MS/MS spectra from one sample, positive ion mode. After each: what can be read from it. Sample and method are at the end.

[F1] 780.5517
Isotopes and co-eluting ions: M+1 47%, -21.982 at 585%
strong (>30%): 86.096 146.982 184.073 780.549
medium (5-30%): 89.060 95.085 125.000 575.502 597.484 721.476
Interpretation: Ion formula C42H80NNaO8P+; adduct and structure open. This ion alone may not settle the call. Estimated probability 0.98. RT = 11.9 min Energy setting: 35.
Fragment ions: 780.549 C42H80NNaO8P+ (precursor); 721.476 C39H71NaO8P+ loss of C3H9N; 575.502 C37H67O4+; 146.982 C2H5NaO4P+; 95.085 C7H11+; 86.096 C5H12N+

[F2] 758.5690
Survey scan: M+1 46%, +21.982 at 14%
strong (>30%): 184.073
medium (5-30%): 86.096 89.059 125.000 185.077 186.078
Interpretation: phosphatidylcholine; PC 34:2; C42H80NO8P; [M+H]+. RT = 11.9 min Energy setting: 35.
Fragment ions: 184.073 C5H15NO4P+; 125.000 C2H6O4P+; 86.096 C5H12N+

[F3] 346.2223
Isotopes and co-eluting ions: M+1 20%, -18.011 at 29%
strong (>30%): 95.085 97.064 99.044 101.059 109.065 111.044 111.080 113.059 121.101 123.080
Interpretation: Ion formula C17H32NO6+; adduct and structure open. Estimated probability 0.96. RT = 11.9 min Energy setting: 35.
Fragment ions: 123.080 C8H11O+; 121.101 C9H13+; 113.059 C6H9O2+; 111.080 C7H11O+; 111.044 C6H7O2+; 109.065 C7H9O+; 101.059 C5H9O2+; 99.044 C5H7O2+; 97.064 C6H9O+; 95.085 C7H11+

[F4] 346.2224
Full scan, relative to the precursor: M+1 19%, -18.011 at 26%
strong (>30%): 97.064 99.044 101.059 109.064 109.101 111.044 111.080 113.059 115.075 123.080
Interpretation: Ion formula C17H32NO6+; adduct and structure open. Estimated probability 0.96. RT = 11.9 min Energy setting: 35.
Fragment ions: 123.080 C8H11O+; 115.075 C6H11O2+; 113.059 C6H9O2+; 111.080 C7H11O+; 111.044 C6H7O2+; 109.101 C8H13+; 109.064 C7H9O+; 101.059 C5H9O2+; 99.044 C5H7O2+; 97.064 C6H9O+

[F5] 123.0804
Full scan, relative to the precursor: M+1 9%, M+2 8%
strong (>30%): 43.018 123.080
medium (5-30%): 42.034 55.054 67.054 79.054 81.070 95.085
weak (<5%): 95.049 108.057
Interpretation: Ion formula C8H11O+; adduct and structure open. Estimated probability 1.00. RT = 11.9 min Energy setting: 35.
Fragment ions: 123.080 C8H11O+ (precursor); 108.057 C7H8O+•; 95.085 C7H11+ loss of CO; 95.049 C6H7O+ loss of C2H4; 81.070 C6H9+ loss of C2H2O; 79.054 C6H7+ loss of C2H4O; 67.054 C5H7+ loss of C3H4O; 55.054 C4H7+ loss of C4H4O; 43.018 C2H3O+ loss of C6H8

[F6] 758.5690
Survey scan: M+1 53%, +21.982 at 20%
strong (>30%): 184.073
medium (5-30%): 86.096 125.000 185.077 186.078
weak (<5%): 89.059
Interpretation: Level 3: PC 34:2 | C42H80NO8P | [M+H]+. Sum composition; the individual chains are not resolved. RT = 12.0 min Energy setting: 35.
Fragment ions: 184.073 C5H15NO4P+; 125.000 C2H6O4P+; 86.096 C5H12N+

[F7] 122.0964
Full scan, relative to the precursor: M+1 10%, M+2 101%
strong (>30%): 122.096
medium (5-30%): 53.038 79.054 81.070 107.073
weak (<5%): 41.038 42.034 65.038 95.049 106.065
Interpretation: Ion formula C8H12N+; adduct and structure open. Estimated probability 1.00. RT = 11.8 min Energy setting: 35.
Fragment ions: 122.096 C8H12N+ (precursor); 107.073 C7H9N+•; 106.065 C7H8N+ loss of CH4; 81.070 C6H9+ loss of C2H3N; 79.054 C6H7+ loss of C2H5N; 65.038 C5H5+ loss of C3H7N; 53.038 C4H5+ loss of C4H7N; 42.034 C2H4N+ loss of C6H8; 41.038 C3H5+ loss of C5H7N

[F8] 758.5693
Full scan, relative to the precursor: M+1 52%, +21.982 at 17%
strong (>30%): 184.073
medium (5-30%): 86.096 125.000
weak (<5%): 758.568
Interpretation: [M+H]+ of PC 34:2, C42H80NO8P (rule-based lipid annotation). RT = 11.9 min Energy setting: 35.
Fragment ions: 758.568 C42H81NO8P+ (precursor); 184.073 C5H15NO4P+; 125.000 C2H6O4P+; 86.096 C5H12N+

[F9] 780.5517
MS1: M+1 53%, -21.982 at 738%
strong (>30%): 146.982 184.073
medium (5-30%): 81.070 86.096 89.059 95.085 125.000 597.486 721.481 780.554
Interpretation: Ion formula C42H80NNaO8P+; adduct and structure open. Likely class: Glycerophospholipids. This ion alone may not settle the call. Estimated probability 0.98. RT = 11.9 min Energy setting: 35.
Fragment ions: 780.554 C42H80NNaO8P+ (precursor); 597.486 C39H65O4+ loss of C3H15NNaO4P; 146.982 C2H5NaO4P+; 95.085 C7H11+; 86.096 C5H12N+; 81.070 C6H9+

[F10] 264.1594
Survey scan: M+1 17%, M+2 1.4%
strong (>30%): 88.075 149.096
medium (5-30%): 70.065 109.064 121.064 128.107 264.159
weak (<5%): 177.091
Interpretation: Ion formula C15H22NO3+; adduct and structure open. Likely class: Organooxygen compounds. Estimated probability 1.00. RT = 11.8 min Energy setting: 35.
Fragment ions: 264.159 C15H22NO3+ (precursor); 149.096 C10H13O+ loss of C5H9NO2; 128.107 C7H14NO+ loss of C8H8O2; 121.064 C8H9O+ loss of C7H13NO2; 109.064 C7H9O+ loss of C8H13NO2; 88.075 C4H10NO+ loss of C11H12O2; 70.065 C4H8N+ loss of C11H14O3

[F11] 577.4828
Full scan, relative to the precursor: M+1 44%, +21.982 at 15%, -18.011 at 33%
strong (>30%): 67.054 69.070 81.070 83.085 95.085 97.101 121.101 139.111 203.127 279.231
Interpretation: Ion formula C36H65O5+; adduct and structure open. Estimated probability 0.94. RT = 11.9 min Energy setting: 35.
Fragment ions: 279.231 C18H31O2+; 203.127 C10H19O4+; 139.111 C9H15O+; 121.101 C9H13+; 97.101 C7H13+; 95.085 C7H11+; 83.085 C6H11+; 81.070 C6H9+; 69.070 C5H9+; 67.054 C5H7+

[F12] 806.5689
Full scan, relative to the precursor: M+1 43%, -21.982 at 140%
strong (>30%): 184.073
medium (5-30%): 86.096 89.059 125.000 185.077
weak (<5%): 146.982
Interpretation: Lipid PC 38:6 (C46H80NO8P, [M+H]+); chains and positions are not fixed. Estimated probability 0.96. RT = 11.9 min Energy setting: 35.
Fragment ions: 184.073 C5H15NO4P+; 125.000 C2H6O4P+; 86.096 C5H12N+

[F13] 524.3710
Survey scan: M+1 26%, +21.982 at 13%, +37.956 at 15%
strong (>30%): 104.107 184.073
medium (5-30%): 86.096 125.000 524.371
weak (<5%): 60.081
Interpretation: [M+H]+ of LPC 18:0, C26H54NO7P (rule-based lipid annotation). Branching and the place of the chain on the backbone are not determined. RT = 11.8 min Energy setting: 35.
Fragment ions: 524.371 C26H55NO7P+ (precursor); 184.073 C5H15NO4P+; 125.000 C2H6O4P+; 104.107 C5H14NO+; 86.096 C5H12N+; 60.081 C3H10N+

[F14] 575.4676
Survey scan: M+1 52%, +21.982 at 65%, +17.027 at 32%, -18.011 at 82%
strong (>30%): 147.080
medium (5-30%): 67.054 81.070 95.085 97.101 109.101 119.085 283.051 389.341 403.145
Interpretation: Best ion formula, uncertain: C36H63O5+. Estimated probability 0.73. RT = 11.8 min Energy setting: 35.
Fragment ions: 389.341 C26H45O2+ loss of C10H18O3; 147.080 C10H11O+; 119.085 C9H11+; 109.101 C8H13+; 97.101 C7H13+; 95.085 C7H11+; 81.070 C6H9+; 67.054 C5H7+

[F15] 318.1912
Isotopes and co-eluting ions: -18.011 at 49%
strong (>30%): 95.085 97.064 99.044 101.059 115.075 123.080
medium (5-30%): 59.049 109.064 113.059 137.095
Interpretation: Ion formula C15H28NO6+; adduct and structure open. Estimated probability 0.98. RT = 11.8 min Energy setting: 35.
Fragment ions: 137.095 C9H13O+ loss of C6H15NO5; 123.080 C8H11O+ loss of C7H17NO5; 115.075 C6H11O2+; 113.059 C6H9O2+; 109.064 C7H9O+; 101.059 C5H9O2+; 99.044 C5H7O2+; 97.064 C6H9O+; 95.085 C7H11+; 59.049 C3H7O+

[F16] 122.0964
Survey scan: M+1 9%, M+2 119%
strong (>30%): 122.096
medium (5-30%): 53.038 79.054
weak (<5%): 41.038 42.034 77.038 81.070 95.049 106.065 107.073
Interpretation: Ion formula C8H12N+; adduct and structure open. Estimated probability 1.00. RT = 11.9 min Energy setting: 35.
Fragment ions: 122.096 C8H12N+ (precursor); 107.073 C7H9N+•; 106.065 C7H8N+ loss of CH4; 81.070 C6H9+ loss of C2H3N; 79.054 C6H7+ loss of C2H5N; 77.038 C6H5+ loss of C2H7N; 53.038 C4H5+ loss of C4H7N; 42.034 C2H4N+ loss of C6H8; 41.038 C3H5+ loss of C5H7N

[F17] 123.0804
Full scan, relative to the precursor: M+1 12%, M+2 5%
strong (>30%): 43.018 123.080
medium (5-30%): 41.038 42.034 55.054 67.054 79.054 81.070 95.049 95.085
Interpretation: Ion formula C8H11O+; adduct and structure open. Estimated probability 1.00. RT = 11.8 min Energy setting: 35.
Fragment ions: 123.080 C8H11O+ (precursor); 95.085 C7H11+ loss of CO; 95.049 C6H7O+ loss of C2H4; 81.070 C6H9+ loss of C2H2O; 79.054 C6H7+ loss of C2H4O; 67.054 C5H7+ loss of C3H4O; 55.054 C4H7+ loss of C4H4O; 43.018 C2H3O+ loss of C6H8; 41.038 C3H5+ loss of C5H6O

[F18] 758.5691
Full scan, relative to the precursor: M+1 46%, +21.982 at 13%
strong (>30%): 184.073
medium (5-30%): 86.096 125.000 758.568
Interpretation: Lipid PC 34:2 (C42H80NO8P, [M+H]+); chains and positions are not fixed. Estimated probability 0.97. RT = 11.8 min Energy setting: 35.
Fragment ions: 758.568 C42H81NO8P+ (precursor); 184.073 C5H15NO4P+; 125.000 C2H6O4P+; 86.096 C5H12N+

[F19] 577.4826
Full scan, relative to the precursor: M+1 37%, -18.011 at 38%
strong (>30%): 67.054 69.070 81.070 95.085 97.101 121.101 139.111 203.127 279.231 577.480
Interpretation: Ion formula C36H65O5+; adduct and structure open. Estimated probability 0.94. RT = 11.8 min Energy setting: 35.
Fragment ions: 577.480 C36H65O5+ (precursor); 279.231 C18H31O2+; 203.127 C10H19O4+; 139.111 C9H15O+; 121.101 C9H13+; 97.101 C7H13+; 95.085 C7H11+; 81.070 C6H9+; 69.070 C5H9+; 67.054 C5H7+

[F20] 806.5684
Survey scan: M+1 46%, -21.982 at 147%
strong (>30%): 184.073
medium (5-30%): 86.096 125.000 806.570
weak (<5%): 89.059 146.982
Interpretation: Lipid PC 38:6 (C46H80NO8P, [M+H]+); chains and positions are not fixed. Estimated probability 0.97. RT = 11.9 min Energy setting: 35.
Fragment ions: 806.570 C46H81NO8P+ (precursor); 184.073 C5H15NO4P+; 125.000 C2H6O4P+; 86.096 C5H12N+

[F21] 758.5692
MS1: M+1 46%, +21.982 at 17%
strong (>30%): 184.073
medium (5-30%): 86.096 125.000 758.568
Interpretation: Lipid PC 34:2 (C42H80NO8P, [M+H]+); chains and positions are not fixed. Estimated probability 0.98. RT = 12.0 min Energy setting: 35.
Fragment ions: 758.568 C42H81NO8P+ (precursor); 184.073 C5H15NO4P+; 125.000 C2H6O4P+; 86.096 C5H12N+

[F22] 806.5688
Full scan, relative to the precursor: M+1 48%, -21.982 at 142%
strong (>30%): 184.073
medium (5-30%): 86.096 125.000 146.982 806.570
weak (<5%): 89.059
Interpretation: Lipid PC 38:6 (C46H80NO8P, [M+H]+); chains and positions are not fixed. Estimated probability 0.97. RT = 11.9 min Energy setting: 35.
Fragment ions: 806.570 C46H81NO8P+ (precursor); 184.073 C5H15NO4P+; 125.000 C2H6O4P+; 86.096 C5H12N+

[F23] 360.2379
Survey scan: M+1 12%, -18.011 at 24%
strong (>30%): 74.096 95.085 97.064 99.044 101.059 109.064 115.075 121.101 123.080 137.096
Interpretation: Ion formula C18H34NO6+; adduct and structure open. Estimated probability 0.94. RT = 11.9 min Energy setting: 35.
Fragment ions: 137.096 C9H13O+; 123.080 C8H11O+; 121.101 C9H13+; 115.075 C6H11O2+; 109.064 C7H9O+; 101.059 C5H9O2+; 99.044 C5H7O2+; 97.064 C6H9O+; 95.085 C7H11+

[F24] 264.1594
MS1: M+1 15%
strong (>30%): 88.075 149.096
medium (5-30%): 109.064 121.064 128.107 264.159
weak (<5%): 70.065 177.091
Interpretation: Ion formula C15H22NO3+; adduct and structure open. Likely class: Organooxygen compounds. Estimated probability 1.00. RT = 11.9 min Energy setting: 35.
Fragment ions: 264.159 C15H22NO3+ (precursor); 149.096 C10H13O+ loss of C5H9NO2; 128.107 C7H14NO+ loss of C8H8O2; 121.064 C8H9O+ loss of C7H13NO2; 109.064 C7H9O+ loss of C8H13NO2; 88.075 C4H10NO+ loss of C11H12O2; 70.065 C4H8N+ loss of C11H14O3

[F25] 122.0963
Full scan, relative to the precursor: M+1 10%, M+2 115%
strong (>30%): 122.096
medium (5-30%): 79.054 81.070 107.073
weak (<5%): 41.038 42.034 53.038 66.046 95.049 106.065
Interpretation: Ion formula C8H12N+; adduct and structure open. Estimated probability 1.00. RT = 11.8 min Energy setting: 35.
Fragment ions: 122.096 C8H12N+ (precursor); 107.073 C7H9N+•; 106.065 C7H8N+ loss of CH4; 81.070 C6H9+ loss of C2H3N; 79.054 C6H7+ loss of C2H5N; 53.038 C4H5+ loss of C4H7N; 42.034 C2H4N+ loss of C6H8; 41.038 C3H5+ loss of C5H7N

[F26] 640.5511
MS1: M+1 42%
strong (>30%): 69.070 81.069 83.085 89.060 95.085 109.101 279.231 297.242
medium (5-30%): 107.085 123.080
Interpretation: Best ion formula, uncertain: C38H74NO6+. Estimated probability 0.80. RT = 11.8 min Energy setting: 35.
Fragment ions: 297.242 C18H33O3+; 279.231 C18H31O2+; 123.080 C8H11O+; 109.101 C8H13+; 107.085 C8H11+; 95.085 C7H11+; 83.085 C6H11+; 81.069 C6H9+; 69.070 C5H9+

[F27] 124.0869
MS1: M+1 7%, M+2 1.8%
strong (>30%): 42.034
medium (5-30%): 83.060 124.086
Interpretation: Ion formula C6H10N3+; adduct and structure open. Estimated probability 0.98. RT = 12.0 min Energy setting: 35.
Fragment ions: 124.086 C6H10N3+ (precursor); 83.060 C4H7N2+ loss of C2H3N; 42.034 C2H4N+ loss of C4H6N2

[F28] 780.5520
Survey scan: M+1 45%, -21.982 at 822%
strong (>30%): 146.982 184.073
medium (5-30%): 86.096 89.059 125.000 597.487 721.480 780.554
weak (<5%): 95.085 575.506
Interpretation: Ion formula C42H80NNaO8P+; adduct and structure open. This ion alone may not settle the call. Estimated probability 0.97. RT = 11.8 min Energy setting: 35.
Fragment ions: 780.554 C42H80NNaO8P+ (precursor); 597.487 C39H65O4+ loss of C3H15NNaO4P; 146.982 C2H5NaO4P+; 95.085 C7H11+; 86.096 C5H12N+

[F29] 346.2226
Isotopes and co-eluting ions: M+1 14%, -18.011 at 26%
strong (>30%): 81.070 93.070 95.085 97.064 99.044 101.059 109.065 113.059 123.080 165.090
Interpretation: Best ion formula, uncertain: C17H32NO6+. Estimated probability 0.89. RT = 12.0 min Energy setting: 35.
Fragment ions: 165.090 C10H13O2+ loss of C7H19NO4; 123.080 C8H11O+; 113.059 C6H9O2+; 109.065 C7H9O+; 101.059 C5H9O2+; 99.044 C5H7O2+; 97.064 C6H9O+; 95.085 C7H11+; 93.070 C7H9+; 81.070 C6H9+

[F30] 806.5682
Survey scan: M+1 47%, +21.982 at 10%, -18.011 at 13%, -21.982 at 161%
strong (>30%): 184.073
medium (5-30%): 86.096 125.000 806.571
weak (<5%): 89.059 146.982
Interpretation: Lipid PC 38:6 (C46H80NO8P, [M+H]+); chains and positions are not fixed. Estimated probability 0.98. RT = 12.0 min Energy setting: 35.
Fragment ions: 806.571 C46H81NO8P+ (precursor); 184.073 C5H15NO4P+; 125.000 C2H6O4P+; 86.096 C5H12N+

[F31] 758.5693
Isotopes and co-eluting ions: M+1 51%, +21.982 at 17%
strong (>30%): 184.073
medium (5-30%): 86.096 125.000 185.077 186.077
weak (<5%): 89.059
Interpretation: PC 34:2, C42H80NO8P, [M+H]+; phosphatidylcholine by its class-specific fragments. RT = 11.9 min Energy setting: 35.
Fragment ions: 184.073 C5H15NO4P+; 125.000 C2H6O4P+; 86.096 C5H12N+

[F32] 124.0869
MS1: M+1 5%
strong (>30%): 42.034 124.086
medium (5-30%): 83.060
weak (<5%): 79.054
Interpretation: Ion formula C6H10N3+; adduct and structure open. Estimated probability 0.98. RT = 11.8 min Energy setting: 35.
Fragment ions: 124.086 C6H10N3+ (precursor); 83.060 C4H7N2+ loss of C2H3N; 42.034 C2H4N+ loss of C4H6N2

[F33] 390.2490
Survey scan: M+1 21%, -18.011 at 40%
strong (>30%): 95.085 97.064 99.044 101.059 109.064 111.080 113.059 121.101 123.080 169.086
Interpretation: Best ion formula, uncertain: C19H36NO7+. Estimated probability 0.80. RT = 12.0 min Energy setting: 35.
Fragment ions: 169.086 C9H13O3+; 123.080 C8H11O+; 121.101 C9H13+; 113.059 C6H9O2+; 111.080 C7H11O+; 109.064 C7H9O+; 101.059 C5H9O2+; 99.044 C5H7O2+; 97.064 C6H9O+; 95.085 C7H11+

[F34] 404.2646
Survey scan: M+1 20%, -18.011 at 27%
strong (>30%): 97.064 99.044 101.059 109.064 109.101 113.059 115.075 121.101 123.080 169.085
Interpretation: Ion formula C20H38NO7+; adduct and structure open. Estimated probability 0.97. RT = 12.0 min Energy setting: 35.
Fragment ions: 169.085 C9H13O3+; 123.080 C8H11O+; 121.101 C9H13+; 115.075 C6H11O2+; 113.059 C6H9O2+; 109.101 C8H13+; 109.064 C7H9O+; 101.059 C5H9O2+; 99.044 C5H7O2+; 97.064 C6H9O+

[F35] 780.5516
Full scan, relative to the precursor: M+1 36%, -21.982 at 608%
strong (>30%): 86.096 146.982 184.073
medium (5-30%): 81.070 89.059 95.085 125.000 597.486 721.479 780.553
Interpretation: Ion formula C42H80NNaO8P+; adduct and structure open. Likely class: Glycerophospholipids. This ion alone may not settle the call. Estimated probability 0.98. RT = 12.0 min Energy setting: 35.
Fragment ions: 780.553 C42H80NNaO8P+ (precursor); 597.486 C39H65O4+ loss of C3H15NNaO4P; 146.982 C2H5NaO4P+; 95.085 C7H11+; 86.096 C5H12N+; 81.070 C6H9+

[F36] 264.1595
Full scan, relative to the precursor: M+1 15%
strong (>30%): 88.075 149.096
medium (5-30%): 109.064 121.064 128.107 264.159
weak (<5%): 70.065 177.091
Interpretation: Ion formula C15H22NO3+; adduct and structure open. Estimated probability 1.00. RT = 11.9 min Energy setting: 35.
Fragment ions: 264.159 C15H22NO3+ (precursor); 149.096 C10H13O+ loss of C5H9NO2; 128.107 C7H14NO+ loss of C8H8O2; 121.064 C8H9O+ loss of C7H13NO2; 109.064 C7H9O+ loss of C8H13NO2; 88.075 C4H10NO+ loss of C11H12O2; 70.065 C4H8N+ loss of C11H14O3

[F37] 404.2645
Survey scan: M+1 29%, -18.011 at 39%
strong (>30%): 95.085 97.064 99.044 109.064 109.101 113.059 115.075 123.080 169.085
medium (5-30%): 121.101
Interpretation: Ion formula C20H38NO7+; adduct and structure open. Estimated probability 0.97. RT = 11.8 min Energy setting: 35.
Fragment ions: 169.085 C9H13O3+; 123.080 C8H11O+; 121.101 C9H13+; 115.075 C6H11O2+; 113.059 C6H9O2+; 109.101 C8H13+; 109.064 C7H9O+; 99.044 C5H7O2+; 97.064 C6H9O+; 95.085 C7H11+

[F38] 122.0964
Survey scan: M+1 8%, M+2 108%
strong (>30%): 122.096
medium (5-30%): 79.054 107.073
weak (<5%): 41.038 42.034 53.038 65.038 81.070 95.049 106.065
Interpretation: Ion C8H12N+, likely [M+H]+ of C8H11N; structure open. Likely class: Pyridines and derivatives. Estimated probability 0.96. RT = 12.0 min Energy setting: 35.
Fragment ions: 122.096 C8H12N+ (precursor); 107.073 C7H9N+•; 106.065 C7H8N+ loss of CH4; 81.070 C6H9+ loss of C2H3N; 79.054 C6H7+ loss of C2H5N; 65.038 C5H5+ loss of C3H7N; 53.038 C4H5+ loss of C4H7N; 42.034 C2H4N+ loss of C6H8; 41.038 C3H5+ loss of C5H7N
Candidates for C8H11N [M+H]+, with the chance of each: 0.48 2,4,6-Trimethylpyridine, Cc1cc(C)nc(C)c1; 0.06 2,3,6-trimethylpyridine, Cc1ccc(C)c(C)n1; 0.46 something else

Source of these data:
Organism: Homo sapiens
Acquired on: Thermo Orbitrap Fusion Lumos Tribrid
Material: bone marrow serum
Method: reversed-phase positive
Clinical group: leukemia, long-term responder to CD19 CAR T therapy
Time: day 28 after CAR T infusion
Treatment: CD19 CAR T cell therapy
This injection: sample source: Bone marrow serum
Project: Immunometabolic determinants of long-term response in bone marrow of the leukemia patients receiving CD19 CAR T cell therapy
